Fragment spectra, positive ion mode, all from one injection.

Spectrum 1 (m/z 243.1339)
strong (>30%): 69.0451 [C3H5N2+] 243.1340 [C11H19N2O4+ precursor]
medium (5-30%): 97.0648 [C6H9O+] 99.0440 [C5H7O2+] 125.0597 [C7H9O2+] 211.1078 [C10H15N2O3+ (CH4O lost)]
weak (<5%): 84.9597
-> C11H19N2O4+; most likely C11H18N2O4 as [M+H]+. No structure assigned. (p = 0.73). Observed at 0.3 min.

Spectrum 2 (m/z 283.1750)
strong (>30%): 89.0598 [C4H9O2+ (piece *CCOCCO)] 133.0858 [C6H13O3+ (piece *CCOCCOCCO)]
medium (5-30%): 84.9598 121.9665 177.1119 [C8H17O4+ (piece *CCOCCOCCOCCO)] 226.8937
weak (<5%): 63.9269 66.0161
-> [M+H]+ of C12H26O7: Hexaethylene glycol, OCCOCCOCCOCCOCCOCCO. Class: Organooxygen compounds. (p = 0.90). Observed at 1.7 min.
Possible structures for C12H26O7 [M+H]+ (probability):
- 0.90 Hexaethylene glycol, OCCOCCOCCOCCOCCOCCO
- 0.10 other

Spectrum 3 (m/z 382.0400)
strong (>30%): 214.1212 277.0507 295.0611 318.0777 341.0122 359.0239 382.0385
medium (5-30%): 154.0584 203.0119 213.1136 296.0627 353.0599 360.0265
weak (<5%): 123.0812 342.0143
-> No confident match or formula. Observed at 2.4 min.

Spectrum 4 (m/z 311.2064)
strong (>30%): 59.0497 [C3H7O+] 89.0598 [C4H9O2+] 133.0858 [C6H13O3+]
medium (5-30%): 73.0288 [C3H5O2+] 84.9597 87.0442 [C4H7O2+]
weak (<5%): 69.0450 88.9954 137.8757 137.9621 246.2850 264.8774 265.8533 288.9279
-> C14H31O7+; most likely C14H30O7 as [M+H]+. No structure assigned. Class: Organooxygen compounds. (p = 0.95). Observed at 2.7 min.
Possible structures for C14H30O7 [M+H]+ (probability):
- 0.08 CC(O)COC(C)COCCOCCOCCOCCO (in silico)
- 0.07 CC(CO)OCC(C)OCCOCCOCCOCCO (in silico)
- 0.03 CC(O)COCCOCCOCCOCCOCC(C)O (in silico)
- 0.82 other

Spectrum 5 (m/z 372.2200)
strong (>30%): 73.0287 [C3H5O2+] 89.0598 [C4H9O2+] 133.0859 [C6H13O3+]
medium (5-30%): 61.0456 177.1124 [C8H17O4+] 245.1676 327.2021 [C14H31O8+ (CH3NO lost)]
weak (<5%): 52.0772 168.9373 326.2884
-> C15H34NO9+; most likely C15H30O9 as [M+NH4]+. No structure assigned. Class: Carboxylic acids and derivatives. (p = 0.99). Observed at 2.7 min.
Possible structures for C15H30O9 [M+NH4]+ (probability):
- 0.22 O=COCCOCCOCCOCCOCCOCCOCCO (in silico)
- 0.05 O=C(O)CCOCCOCCOCCOCCOCCOCCO
- 0.73 other

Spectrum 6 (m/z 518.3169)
strong (>30%): 89.0597 [C4H9O2+] 103.0390 [C4H7O3+] 133.0856 [C6H13O3+]
medium (5-30%): 87.0442 [C4H7O2+] 131.0704 [C6H11O3+] 177.1121 [C8H17O4+] 235.1164 473.2582 [C20H41O12+ (C2H7N lost)] 518.3178 [C22H48NO12+ precursor]
weak (<5%): 61.9747 74.0317 163.0963 [C7H15O4+] 175.0971 [C8H15O4+] 405.8170
-> C22H48NO12+; most likely C22H44O12 as [M+NH4]+. No structure assigned. Class: Carboxylic acids and derivatives. (p = 0.93). Observed at 2.8 min.
Possible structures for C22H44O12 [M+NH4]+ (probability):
- 0.20 CCOC(=O)COCCOCCOCCOCCOCCOCCOCCOCCOCCO (in silico)
- 0.03 COC(=O)CCOCCOCCOCCOCCOCCOCCOCCOCCOCCO
- 0.77 other

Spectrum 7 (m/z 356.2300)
strong (>30%): 87.0441 [C4H7O2+] 89.0599 [C4H9O2+] 131.0702 [C6H11O3+] 133.0860 [C6H13O3+]
medium (5-30%): 59.0496 [C3H7O+] 103.0753 [C5H11O2+] 175.0965 [C8H15O4+] 177.1117 [C8H17O4+] 356.2278 [C15H34NO8+ precursor]
weak (<5%): 269.3085 279.7369 296.7110 313.9796
-> C15H34NO8+; most likely C15H30O8 as [M+NH4]+. No structure assigned. (p = 0.92). Observed at 2.8 min.
Possible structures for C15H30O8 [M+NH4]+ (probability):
- 0.40 COCCOCCOCCOCCOCCOCCC(=O)OC
- 0.04 COCCOCCOCCOCCOCCOCCOCC=O
- 0.56 other

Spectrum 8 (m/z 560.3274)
strong (>30%): 87.0443 [C4H7O2+] 89.0598 [C4H9O2+] 133.0858 [C6H13O3+]
medium (5-30%): 69.0338 [C4H5O+] 83.0495 [C5H7O+] 99.0443 [C5H7O2+] 111.0437 [C6H7O2+] 155.0700 [C8H11O3+] 543.3018 [C24H47O13+ (NH3 lost)]
weak (<5%): 80.0479 103.0697 112.9624 125.0597 [C7H9O2+] 177.0218 177.1117 [C8H17O4+] 287.1471 292.3465
-> C24H50NO13+; most likely C24H46O13 as [M+NH4]+. No structure assigned. (p = 0.96). Observed at 2.8 min.

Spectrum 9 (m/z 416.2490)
strong (>30%): 73.0287 [C3H5O2+] 89.0598 [C4H9O2+] 133.0859 [C6H13O3+]
medium (5-30%): 177.1125 [C8H17O4+]
weak (<5%): 135.1602 200.9579 203.9884 286.8374
-> C17H38NO10+; most likely C17H34O10 as [M+NH4]+. No structure assigned. Class: Carboxylic acids and derivatives. (p = 0.90). Observed at 2.8 min.
Possible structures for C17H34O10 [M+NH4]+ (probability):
- 0.21 O=COCCOCCOCCOCCOCCOCCOCCOCCO (in silico)
- 0.79 other

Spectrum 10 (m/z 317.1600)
strong (>30%): 69.0338 [C4H5O+] 81.0337 [C5H5O+] 83.0494 [C5H7O+] 97.1013 [C7H13+] 111.0441 [C6H7O2+] 125.0962 [C8H13O+] 129.0546 [C6H9O3+] 170.1176 189.1122 [C9H17O4+]
medium (5-30%): 55.0547 [C4H7+] 57.0340 [C3H5O+] 79.0542 [C6H7+] 83.0856 [C6H11+] 107.0855 [C8H11+] 135.0802 [C9H11O+] 171.1015 [C9H15O3+] 299.1478 [C15H23O6+ (H2O lost)] 317.1581 [C15H25O7+ precursor]
-> The ion is C15H25O7+. (p = 0.99). Observed at 3.0 min.

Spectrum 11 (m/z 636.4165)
strong (>30%): 89.0598 [C4H9O2+] 133.0859 [C6H13O3+]
medium (5-30%): 87.0444 [C4H7O2+] 103.9719 177.1125 [C8H17O4+] 193.1878 215.7535 375.2751 433.1060
weak (<5%): 69.8803
-> C28H62NO14+; most likely C28H58O14 as [M+NH4]+. No structure assigned. Class: Organooxygen compounds. (p = 0.92). Observed at 3.0 min.
Possible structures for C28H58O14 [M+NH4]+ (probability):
- 0.19 CCOCCOCCOCCOCCOCCOCCOCCOCCOCCOCCOCCOCCOCCO
- 0.13 OCCOCCOCCOCCOCCOCCOCCCCOCCOCCOCCOCCOCCOCCO (in silico)
- 0.68 other

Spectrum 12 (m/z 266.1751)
strong (>30%): 248.1642 [C15H22NO2+ (H2O lost)] 266.1750 [C15H24NO3+ precursor]
medium (5-30%): 75.0370 117.8645 188.1431 [C13H18N+ (C2H6O3 lost)] 206.1183 [C12H16NO2+ (C3H8O lost)] 216.1382 [C14H18NO+ (CH6O2 lost)] 219.0977 234.1493 [C14H20NO2+ (CH4O lost)]
weak (<5%): 79.0945
-> C15H24NO3+; most likely C15H23NO3 as [M+H]+. No structure assigned. (p = 0.77). Observed at 3.1 min.

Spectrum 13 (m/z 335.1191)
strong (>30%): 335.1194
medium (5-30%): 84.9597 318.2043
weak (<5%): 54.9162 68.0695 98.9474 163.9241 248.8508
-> Unassigned. Observed at 3.5 min.

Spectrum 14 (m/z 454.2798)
strong (>30%): 290.2110 [C18H28NO2+] 454.2800 [C24H40NO7+ precursor]
medium (5-30%): 308.2229 [C18H30NO3+] 436.2701 [C24H38NO6+ (H2O lost)]
weak (<5%): 69.0340 89.0599 133.0861 262.2166 [C17H28NO+] 272.2010 291.2150
-> The ion is C24H40NO7+. (p = 0.96). Observed at 3.7 min.

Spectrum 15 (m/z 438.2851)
strong (>30%): 274.2163 [C18H28NO+] 438.2850 [C24H40NO6+ precursor]
medium (5-30%): 292.2267 [C18H30NO2+]
weak (<5%): 89.0596 111.0440 275.2190 420.2746 [C24H38NO5+ (H2O lost)]
-> Best ion formula, uncertain: C24H40NO6+. (p = 0.57). Observed at 3.9 min.

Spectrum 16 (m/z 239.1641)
strong (>30%): 239.1641 [C14H23O3+ precursor]
medium (5-30%): 74.9311 81.0700 [C6H9+] 93.0700 [C7H9+] 95.0854 [C7H11+] 109.1012 [C8H13+] 115.9575 133.9680 142.1591 211.1695 [C13H23O2+ (CO lost)]
weak (<5%): 67.0545 [C5H7+] 71.0495 [C4H7O+] 79.0545 [C6H7+] 89.0598 111.0803 [C7H11O+] 119.0854 [C9H11+] 161.1329 [C12H17+ (C2H6O3 lost)] 197.1529 [C12H21O2+ (C2H2O lost)]
-> The ion is C14H23O3+. (p = 0.92). Observed at 4.2 min.

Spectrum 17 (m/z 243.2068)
strong (>30%): 81.0700 [C6H9+] 93.0700 [C7H9+] 95.0856 [C7H11+] 107.0855 [C8H11+] 124.1121 [C8H14N+] 180.1747 [C12H22N+ (CH5NO2 lost)] 208.1698 [C13H22NO+ (H2O + NH3 lost)]
medium (5-30%): 55.0548 [C4H7+] 67.0546 [C5H7+] 69.0702 [C5H9+] 79.0544 [C6H7+] 83.0857 [C6H11+] 96.0807 [C6H10N+] 110.0965 [C7H12N+] 121.1011 [C9H13+] 138.1278 [C9H16N+] 163.1481 [C12H19+ (CH8N2O2 lost)] 243.2071 [C13H27N2O2+ precursor]
-> C13H27N2O2+; most likely C13H23NO2 as [M+NH4]+. No structure assigned. (p = 0.73). Observed at 4.5 min.
Possible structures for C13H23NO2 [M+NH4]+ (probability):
- 0.32 12-cyanododecanoic acid, N#CCCCCCCCCCCCC(=O)O
- 0.68 other

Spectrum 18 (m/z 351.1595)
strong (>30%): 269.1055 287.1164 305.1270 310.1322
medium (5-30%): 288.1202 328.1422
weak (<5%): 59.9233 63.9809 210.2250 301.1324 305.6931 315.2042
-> No confident match or formula. Observed at 4.5 min.

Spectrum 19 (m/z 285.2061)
strong (>30%): 81.0700 [C6H9+] 83.0855 [C6H11+] 93.0699 [C7H9+] 95.0857 [C7H11+] 97.1012 [C7H13+] 107.0861 [C8H11+] 109.1011 [C8H13+] 121.1012 [C9H13+] 133.1010 [C10H13+] 135.1167 [C10H15+] 147.1169 [C11H15+] 203.1796 [C15H23+ (CH6O4 lost)] 221.1904 [C15H25O+ (CH2O2 + H2O lost)] 249.1847 [C16H25O2+ (2 H2O lost)] 285.2060 [C16H29O4+ precursor]
medium (5-30%): 67.0547 [C5H7+] 69.0702 [C5H9+] 105.0698 [C8H9+]
-> The ion is C16H29O4+. (p = 1.00). Observed at 4.8 min.

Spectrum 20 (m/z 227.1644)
strong (>30%): 57.0704 [C4H9+] 127.1118 [C8H15O+] 167.1431 [C11H19O+ (C2H4O2 lost)] 227.1638 [C13H23O3+ precursor]
medium (5-30%): 67.0547 [C5H7+] 69.0703 [C5H9+] 81.0700 [C6H9+] 83.0857 [C6H11+] 93.0699 [C7H9+] 95.0857 [C7H11+] 107.0857 [C8H11+] 109.1013 [C8H13+] 111.0442 [C6H7O2+] 121.1010 [C9H13+] 145.9174 163.1481 [C12H19+ (CH2O2 + H2O lost)] 175.1480 185.1535 [C11H21O2+ (C2H2O lost)]
-> The ion is C13H23O3+. (p = 0.99). Observed at 4.8 min.

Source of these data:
Mass spectrometer: Q Exactive
Method: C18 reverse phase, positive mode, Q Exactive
Run type: blank
Title: ONR Primary - plasma
Accession: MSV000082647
